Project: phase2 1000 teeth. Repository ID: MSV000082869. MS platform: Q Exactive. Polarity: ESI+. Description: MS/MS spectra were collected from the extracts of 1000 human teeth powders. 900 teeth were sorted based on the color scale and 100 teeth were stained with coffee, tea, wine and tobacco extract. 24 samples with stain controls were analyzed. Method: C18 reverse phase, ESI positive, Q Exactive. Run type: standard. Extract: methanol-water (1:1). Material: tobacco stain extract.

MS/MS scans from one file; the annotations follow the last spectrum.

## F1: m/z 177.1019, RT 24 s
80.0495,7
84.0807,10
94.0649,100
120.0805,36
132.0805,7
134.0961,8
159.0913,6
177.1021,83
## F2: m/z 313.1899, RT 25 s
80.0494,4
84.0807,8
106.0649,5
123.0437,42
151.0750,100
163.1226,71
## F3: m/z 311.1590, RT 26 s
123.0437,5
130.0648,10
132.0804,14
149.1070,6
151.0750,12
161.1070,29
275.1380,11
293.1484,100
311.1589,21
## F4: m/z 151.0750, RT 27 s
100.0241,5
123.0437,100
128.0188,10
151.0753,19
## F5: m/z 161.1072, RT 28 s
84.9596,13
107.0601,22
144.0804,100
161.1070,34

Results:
F1 (177.1019): Ion C10H13N2O+, likely [M+H]+ of C10H12N2O; structure open. Class: Pyridines and derivatives. Confidence 0.97.
Candidates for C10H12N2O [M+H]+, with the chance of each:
  cotinine, CN1C(=O)CCC1c1cccnc1: 0.27
  N-Formylnornicotine, O=CN1CCCC1c1cccnc1: 0.06
  other: 0.67
Peak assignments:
  80.0495: C5H6N+ (loss of C5H7NO)
  84.0807: C5H10N+ (loss of C5H3NO)
  94.0649: C6H8N+ (loss of C4H5NO)
  120.0805: C8H10N+ (loss of C2H3NO)
  132.0805: C9H10N+ (loss of CH3NO)
  134.0961: C9H12N+ (loss of HNCO)
  159.0913: C10H11N2+ (loss of H2O)
  177.1021: C10H13N2O+ precursor
F2 (313.1899): The ion is C19H25N2O2+.
Peak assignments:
  80.0494: C5H6N+
  84.0807: C5H10N+
  106.0649: C7H8N+
  123.0437: C7H7O2+
  151.0750: C9H11O2+
  163.1226: C10H15N2+
F3 (311.1590): Ion formula probably C15H23N2O5+.
Candidates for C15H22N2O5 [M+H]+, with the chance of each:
  OC1COC(O)(CN2CCCC2c2cccnc2)C(O)C1O: 0.16
  CN(C)c1ccc(C=NC2C(O)OC(CO)C(O)C2O)cc1: 0.10
  OCC1OC(O)(CN2CCCC2c2cccnc2)C(O)C1O: 0.07
  other: 0.67
Peak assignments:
  123.0437: C7H7O2+
  130.0648: C9H8N+
  132.0804: C9H10N+
  149.1070: C9H13N2+
  151.0750: C9H11O2+
  161.1070: C10H13N2+
  275.1380: C15H19N2O3+ (loss of 2 H2O)
  293.1484: C15H21N2O4+ (loss of H2O)
  311.1589: C15H23N2O5+ precursor
F4 (151.0750): The ion is C9H11O2+.
Peak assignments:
  123.0437: C7H7O2+ (loss of C2H4)
  151.0753: C9H11O2+ precursor
F5 (161.1072): The ion is C10H13N2+. May be an in-source fragment. Confidence 1.00.
Peak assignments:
  107.0601: C6H7N2+ (loss of C4H6)
  144.0804: C10H10N+ (loss of NH3)
  161.1070: C10H13N2+ precursor
